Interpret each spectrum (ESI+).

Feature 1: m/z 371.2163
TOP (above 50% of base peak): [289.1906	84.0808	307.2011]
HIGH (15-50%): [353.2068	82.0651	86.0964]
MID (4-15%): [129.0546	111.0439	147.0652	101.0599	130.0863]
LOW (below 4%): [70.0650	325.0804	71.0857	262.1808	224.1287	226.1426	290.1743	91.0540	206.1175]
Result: The ion is C18H31N2O6+. Eluted at 3.3 min.
Fragment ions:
82.0651: C5H8N+
84.0808: C5H10N+
86.0964: C5H12N+
101.0599: C5H9O2+
111.0439: C6H7O2+
129.0546: C6H9O3+
130.0863: C6H12NO2+
147.0652: C6H11O4+
289.1906: C17H25N2O2+
307.2011: C17H27N2O3+
353.2068: C18H29N2O5+

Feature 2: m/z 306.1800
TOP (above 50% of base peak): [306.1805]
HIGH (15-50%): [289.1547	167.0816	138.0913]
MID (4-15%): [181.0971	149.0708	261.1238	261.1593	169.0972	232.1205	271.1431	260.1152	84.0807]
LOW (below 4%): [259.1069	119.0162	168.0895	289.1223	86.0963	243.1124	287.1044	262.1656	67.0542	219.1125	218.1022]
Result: Tentative composition C16H24N3O3+. Eluted at 3.3 min.
Fragment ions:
84.0807: C5H10N+
138.0913: C8H12NO+
149.0708: C8H9N2O+
167.0816: C8H11N2O2+
169.0972: C8H13N2O2+
181.0971: C9H13N2O2+
232.1205: C13H16N2O2+•
261.1238: C14H17N2O3+
261.1593: C15H21N2O2+
271.1431: C16H19N2O2+
289.1547: C16H21N2O3+
306.1805: C16H24N3O3+ (precursor)

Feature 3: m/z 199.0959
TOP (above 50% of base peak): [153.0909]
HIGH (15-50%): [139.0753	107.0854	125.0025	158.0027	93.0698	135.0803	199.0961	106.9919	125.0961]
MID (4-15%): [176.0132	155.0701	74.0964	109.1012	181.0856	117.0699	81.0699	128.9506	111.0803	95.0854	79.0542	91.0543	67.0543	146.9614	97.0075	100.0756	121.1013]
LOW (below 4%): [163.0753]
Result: Likely formula C10H14O4 ([M+H]+, ion C10H15O4+). Eluted at 3.3 min.
Fragment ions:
67.0543: C5H7+
79.0542: C6H7+
81.0699: C6H9+
91.0543: C7H7+
93.0698: C7H9+
95.0854: C7H11+
107.0854: C8H11+
109.1012: C8H13+
111.0803: C7H11O+
117.0699: C9H9+
121.1013: C9H13+
125.0961: C8H13O+
135.0803: C9H11O+
139.0753: C8H11O2+
153.0909: C9H13O2+
155.0701: C8H11O3+
181.0856: C10H13O3+
199.0961: C10H15O4+ (precursor)

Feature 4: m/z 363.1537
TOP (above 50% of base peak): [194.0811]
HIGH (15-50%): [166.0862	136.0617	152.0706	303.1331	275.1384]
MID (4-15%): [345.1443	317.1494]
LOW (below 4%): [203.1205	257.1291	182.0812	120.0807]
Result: Tentative composition C18H23N2O6+. Eluted at 3.4 min.
Fragment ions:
152.0706: C8H10NO2+
166.0862: C9H12NO2+
194.0811: C10H12NO3+
275.1384: C15H19N2O3+
303.1331: C16H19N2O4+
317.1494: C17H21N2O4+
345.1443: C18H21N2O5+

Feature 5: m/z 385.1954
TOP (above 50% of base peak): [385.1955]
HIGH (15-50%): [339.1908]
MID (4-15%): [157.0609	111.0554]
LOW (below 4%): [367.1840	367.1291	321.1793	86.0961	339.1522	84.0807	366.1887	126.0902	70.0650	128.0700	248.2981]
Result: The ion is C18H29N2O7+. Eluted at 3.4 min.
Fragment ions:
86.0961: C5H12N+
111.0554: C5H7N2O+
157.0609: C6H9N2O3+
339.1908: C17H27N2O5+
385.1955: C18H29N2O7+ (precursor)

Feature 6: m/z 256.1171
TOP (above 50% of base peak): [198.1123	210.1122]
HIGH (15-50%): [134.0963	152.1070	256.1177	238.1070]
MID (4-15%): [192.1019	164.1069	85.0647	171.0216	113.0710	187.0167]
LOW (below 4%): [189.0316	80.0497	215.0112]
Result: Likely formula C12H17NO5 ([M+H]+, ion C12H18NO5+). Eluted at 3.4 min.
Fragment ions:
85.0647: C5H9O+
134.0963: C9H12N+
152.1070: C9H14NO+
164.1069: C10H14NO+
192.1019: C11H14NO2+
198.1123: C10H16NO3+
210.1122: C11H16NO3+
238.1070: C12H16NO4+
256.1177: C12H18NO5+ (precursor)

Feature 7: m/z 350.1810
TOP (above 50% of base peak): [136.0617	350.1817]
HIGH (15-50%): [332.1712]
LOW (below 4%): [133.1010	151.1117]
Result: Likely formula C16H23N5O4 ([M+H]+, ion C16H24N5O4+). Eluted at 3.4 min.
Fragment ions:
136.0617: C5H6N5+
332.1712: C16H22N5O3+
350.1817: C16H24N5O4+ (precursor)

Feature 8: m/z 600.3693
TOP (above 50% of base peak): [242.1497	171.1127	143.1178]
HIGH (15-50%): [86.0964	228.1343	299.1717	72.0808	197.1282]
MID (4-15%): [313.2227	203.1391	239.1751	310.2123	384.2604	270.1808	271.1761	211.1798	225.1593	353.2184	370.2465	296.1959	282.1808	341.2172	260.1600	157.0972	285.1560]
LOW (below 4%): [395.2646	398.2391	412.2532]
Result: Likely formula C27H49N7O8 ([M+H]+, ion C27H50N7O8+). Eluted at 3.4 min.
Fragment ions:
72.0808: C4H10N+
86.0964: C5H12N+
143.1178: C7H15N2O+
157.0972: C7H13N2O2+
171.1127: C8H15N2O2+
197.1282: C10H17N2O2+
203.1391: C9H19N2O3+
211.1798: C12H23N2O+
225.1593: C12H21N2O2+
228.1343: C10H18N3O3+
239.1751: C13H23N2O2+
242.1497: C11H20N3O3+
260.1600: C11H22N3O4+
270.1808: C13H24N3O3+
271.1761: C12H23N4O3+
282.1808: C14H24N3O3+
285.1560: C12H21N4O4+
296.1959: C15H26N3O3+
299.1717: C13H23N4O4+
310.2123: C16H28N3O3+
313.2227: C15H29N4O3+
353.2184: C17H29N4O4+
384.2604: C18H34N5O4+

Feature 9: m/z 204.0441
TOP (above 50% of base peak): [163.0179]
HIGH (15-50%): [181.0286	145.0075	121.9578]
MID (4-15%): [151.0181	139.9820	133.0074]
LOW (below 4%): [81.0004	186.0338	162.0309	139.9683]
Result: Not annotated. Eluted at 3.4 min.

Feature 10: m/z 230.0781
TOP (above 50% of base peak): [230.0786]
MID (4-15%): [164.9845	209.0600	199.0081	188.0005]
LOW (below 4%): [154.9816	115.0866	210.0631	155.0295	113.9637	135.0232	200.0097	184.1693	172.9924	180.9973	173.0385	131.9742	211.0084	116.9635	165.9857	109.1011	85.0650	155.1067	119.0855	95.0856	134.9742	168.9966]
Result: Unknown. Eluted at 3.5 min.

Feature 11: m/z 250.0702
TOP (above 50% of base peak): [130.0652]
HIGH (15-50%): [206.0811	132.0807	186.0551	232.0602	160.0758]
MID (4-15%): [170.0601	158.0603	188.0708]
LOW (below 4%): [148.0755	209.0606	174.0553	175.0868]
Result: Likely formula C12H11NO5 ([M+H]+, ion C12H12NO5+). Class: Indoles and derivatives. Eluted at 3.5 min.
Fragment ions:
130.0652: C9H8N+
132.0807: C9H10N+
158.0603: C10H8NO+
160.0758: C10H10NO+
170.0601: C11H8NO+
186.0551: C11H8NO2+
188.0708: C11H10NO2+
206.0811: C11H12NO3+
232.0602: C12H10NO4+
Ranked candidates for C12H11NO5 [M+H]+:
2-hydroxy-2-(1H-indol-3-ylmethyl)propanedioic acid, O=C(O)C(O)(Cc1c[nH]c2ccccc12)C(=O)O (0.45)
3-(3-formyl-1H-indol-4-yl)-2,3-dihydroxypropanoic acid, O=Cc1c[nH]c2cccc(C(O)C(O)C(=O)O)c12 (0.08)
2-hydroxy-3-(1H-indol-2-yl)butanedioic acid, O=C(O)C(O)C(C(=O)O)c1cc2ccccc2[nH]1 (0.04)
none of these (0.43)

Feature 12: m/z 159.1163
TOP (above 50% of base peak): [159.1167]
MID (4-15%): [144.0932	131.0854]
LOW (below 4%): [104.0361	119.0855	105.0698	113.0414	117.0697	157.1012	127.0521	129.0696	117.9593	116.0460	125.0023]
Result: The ion is C12H15+. Possibly formed in the source. Eluted at 3.6 min.
Fragment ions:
105.0698: C8H9+
117.0697: C9H9+
119.0855: C9H11+
129.0696: C10H9+
131.0854: C10H11+
144.0932: C11H12+•
159.1167: C12H15+ (precursor)

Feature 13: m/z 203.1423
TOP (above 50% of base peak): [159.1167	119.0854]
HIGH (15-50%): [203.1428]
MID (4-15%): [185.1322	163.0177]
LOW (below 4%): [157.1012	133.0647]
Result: The ion is C14H19O+. Eluted at 3.6 min.
Fragment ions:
119.0854: C9H11+
159.1167: C12H15+
185.1322: C14H17+
203.1428: C14H19O+ (precursor)

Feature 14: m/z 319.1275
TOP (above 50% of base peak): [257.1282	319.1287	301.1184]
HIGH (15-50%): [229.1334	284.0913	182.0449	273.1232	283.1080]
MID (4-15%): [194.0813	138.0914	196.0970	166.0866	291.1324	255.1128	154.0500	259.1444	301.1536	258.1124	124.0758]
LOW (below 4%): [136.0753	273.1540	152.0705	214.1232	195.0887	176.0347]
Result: The ion is C16H19N2O5+. Eluted at 3.6 min.
Fragment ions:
124.0758: C7H10NO+
138.0914: C8H12NO+
154.0500: C7H8NO3+
166.0866: C9H12NO2+
182.0449: C8H8NO4+
194.0813: C10H12NO3+
196.0970: C10H14NO3+
229.1334: C14H17N2O+
255.1128: C15H15N2O2+
257.1282: C15H17N2O2+
258.1124: C15H16NO3+
273.1232: C15H17N2O3+
283.1080: C16H15N2O3+
284.0913: C16H14NO4+
301.1184: C16H17N2O4+
319.1287: C16H19N2O5+ (precursor)

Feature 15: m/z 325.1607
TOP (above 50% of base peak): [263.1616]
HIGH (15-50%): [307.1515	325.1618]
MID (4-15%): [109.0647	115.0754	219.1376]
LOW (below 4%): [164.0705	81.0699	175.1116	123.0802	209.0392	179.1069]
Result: Likely formula C15H26O6 ([M+Na]+, ion C15H26NaO6+). Eluted at 3.6 min.
Fragment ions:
109.0647: C7H9O+
115.0754: C6H11O2+
219.1376: C14H19O2+
263.1616: C14H24NaO3+
307.1515: C15H24NaO5+
325.1618: C15H26NaO6+ (precursor)

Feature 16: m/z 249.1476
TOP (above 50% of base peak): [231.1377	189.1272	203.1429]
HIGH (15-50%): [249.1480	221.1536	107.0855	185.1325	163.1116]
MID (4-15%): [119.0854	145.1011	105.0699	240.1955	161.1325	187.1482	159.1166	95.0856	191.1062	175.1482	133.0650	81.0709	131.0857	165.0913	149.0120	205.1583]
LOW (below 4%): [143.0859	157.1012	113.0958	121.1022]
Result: The ion is C15H21O3+. Eluted at 3.6 min.
Fragment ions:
95.0856: C7H11+
105.0699: C8H9+
107.0855: C8H11+
119.0854: C9H11+
131.0857: C10H11+
133.0650: C9H9O+
145.1011: C11H13+
159.1166: C12H15+
161.1325: C12H17+
163.1116: C11H15O+
165.0913: C10H13O2+
175.1482: C13H19+
185.1325: C14H17+
187.1482: C14H19+
189.1272: C13H17O+
191.1062: C12H15O2+
203.1429: C14H19O+
205.1583: C14H21O+
221.1536: C14H21O2+
231.1377: C15H19O2+
249.1480: C15H21O3+ (precursor)

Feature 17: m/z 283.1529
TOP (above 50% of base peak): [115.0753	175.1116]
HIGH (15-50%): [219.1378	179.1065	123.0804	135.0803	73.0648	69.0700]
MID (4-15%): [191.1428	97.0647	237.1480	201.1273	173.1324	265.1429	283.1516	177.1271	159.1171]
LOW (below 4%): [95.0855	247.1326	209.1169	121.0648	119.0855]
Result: The ion is C15H23O5+. Eluted at 3.6 min.
Fragment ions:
69.0700: C5H9+
73.0648: C4H9O+
97.0647: C6H9O+
115.0753: C6H11O2+
123.0804: C8H11O+
135.0803: C9H11O+
159.1171: C12H15+
173.1324: C13H17+
175.1116: C12H15O+
177.1271: C12H17O+
179.1065: C11H15O2+
191.1428: C13H19O+
201.1273: C14H17O+
219.1378: C14H19O2+
237.1480: C14H21O3+
265.1429: C15H21O4+
283.1516: C15H23O5+ (precursor)

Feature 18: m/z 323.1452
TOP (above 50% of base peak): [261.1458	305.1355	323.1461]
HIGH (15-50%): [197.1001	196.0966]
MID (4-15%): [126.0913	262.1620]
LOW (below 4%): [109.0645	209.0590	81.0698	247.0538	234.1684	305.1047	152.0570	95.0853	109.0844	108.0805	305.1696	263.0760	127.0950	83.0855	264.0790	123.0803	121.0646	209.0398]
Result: Likely formula C15H24O6 ([M+Na]+, ion C15H24NaO6+). Eluted at 3.6 min.
Fragment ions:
261.1458: C14H22NaO3+
305.1355: C15H22NaO5+
323.1461: C15H24NaO6+ (precursor)

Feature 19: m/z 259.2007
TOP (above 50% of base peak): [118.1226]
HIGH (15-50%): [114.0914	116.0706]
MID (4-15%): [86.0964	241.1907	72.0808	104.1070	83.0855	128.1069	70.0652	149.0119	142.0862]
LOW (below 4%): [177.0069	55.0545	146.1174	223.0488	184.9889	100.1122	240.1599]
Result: Likely formula C13H26N2O3 ([M+H]+, ion C13H27N2O3+). Eluted at 3.7 min.
Fragment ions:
70.0652: C4H8N+
72.0808: C4H10N+
83.0855: C6H11+
86.0964: C5H12N+
104.1070: C5H14NO+
114.0914: C6H12NO+
116.0706: C5H10NO2+
118.1226: C6H16NO+
128.1069: C7H14NO+
142.0862: C7H12NO2+
241.1907: C13H25N2O2+

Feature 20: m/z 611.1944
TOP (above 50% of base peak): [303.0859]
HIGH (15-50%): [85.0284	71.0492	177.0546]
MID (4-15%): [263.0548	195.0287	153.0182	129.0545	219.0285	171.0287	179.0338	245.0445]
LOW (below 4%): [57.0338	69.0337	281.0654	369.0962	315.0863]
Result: Neohesperidin, COc1ccc(C2CC(=O)c3c(O)cc(OC4OC(CO)C(O)C(O)C4OC4OC(C)C(O)C(O)C4O)cc3O2)cc1O or a close isomer (C28H34O15, [M+H]+). Eluted at 3.7 min.
Fragment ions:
71.0492: C4H7O+
85.0284: C4H5O2+
129.0545: C6H9O3+
153.0182: C7H5O4+
171.0287: C7H7O5+
177.0546: C10H9O3+
179.0338: C9H7O4+
195.0287: C9H7O5+
219.0285: C11H7O5+
245.0445: C13H9O5+
263.0548: C13H11O6+
303.0859: C16H15O6+
Ranked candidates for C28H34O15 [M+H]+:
Hesperidin, COc1ccc(C2CC(=O)c3c(O)cc(OC4OC(COC5OC(C)C(O)C(O)C5O)C(O)C(O)C4O)cc3O2)cc1O (0.30)
Neohesperidin, COc1ccc(C2CC(=O)c3c(O)cc(OC4OC(CO)C(O)C(O)C4OC4OC(C)C(O)C(O)C4O)cc3O2)cc1O (0.18)
Clematin, COc1cc(C2CC(=O)c3c(O)cc(OC4OC(COC5OC(C)C(O)C(O)C5O)C(O)C(O)C4O)cc3O2)ccc1O (0.04)
none of these (0.48)

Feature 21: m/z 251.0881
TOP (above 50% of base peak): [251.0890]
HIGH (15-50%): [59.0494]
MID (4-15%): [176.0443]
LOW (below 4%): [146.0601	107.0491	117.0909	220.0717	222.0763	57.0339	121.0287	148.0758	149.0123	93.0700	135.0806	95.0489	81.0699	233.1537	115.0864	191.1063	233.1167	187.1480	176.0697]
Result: Likely formula C11H16O5 ([M+Na]+, ion C11H16NaO5+). This ion alone may not settle the call. Eluted at 3.7 min.
Fragment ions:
57.0339: C3H5O+
59.0494: C3H7O+
81.0699: C6H9+
93.0700: C7H9+
95.0489: C6H7O+
107.0491: C7H7O+
117.0909: C6H13O2+
121.0287: C7H5O2+
135.0806: C9H11O+
176.0443: C8H9NaO3+•
251.0890: C11H16NaO5+ (precursor)

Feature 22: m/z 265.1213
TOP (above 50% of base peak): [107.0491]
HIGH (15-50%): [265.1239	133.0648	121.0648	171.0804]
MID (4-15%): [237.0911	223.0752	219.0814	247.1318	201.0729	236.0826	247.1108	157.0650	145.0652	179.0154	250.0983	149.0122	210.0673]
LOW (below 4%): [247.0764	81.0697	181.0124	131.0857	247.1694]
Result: The ion is C18H17O2+. Eluted at 3.7 min.
Fragment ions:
107.0491: C7H7O+
121.0648: C8H9O+
133.0648: C9H9O+
145.0652: C10H9O+
157.0650: C11H9O+
171.0804: C12H11O+
219.0814: C16H11O+
223.0752: C15H11O2+
237.0911: C16H13O2+
247.1108: C18H15O+
265.1239: C18H17O2+ (precursor)
Ranked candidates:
5,6,11,12-tetrahydrochrysene-2,8-diol, Oc1ccc2c(c1)CCC1=C2CCc2cc(O)ccc21 as [M+H]+ (0.06)
3'-methyl-2,2'-spirobi[1,3-dihydroindene]-1',5,5'-triol, CC1c2cc(O)ccc2C(O)C12Cc1ccc(O)cc1C2 as [M+H-H2O]+ (0.04)
none of these (0.90)

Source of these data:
Organism or sample type: Gorilla gorilla
Mass spectrometer: Q Exactive
Sample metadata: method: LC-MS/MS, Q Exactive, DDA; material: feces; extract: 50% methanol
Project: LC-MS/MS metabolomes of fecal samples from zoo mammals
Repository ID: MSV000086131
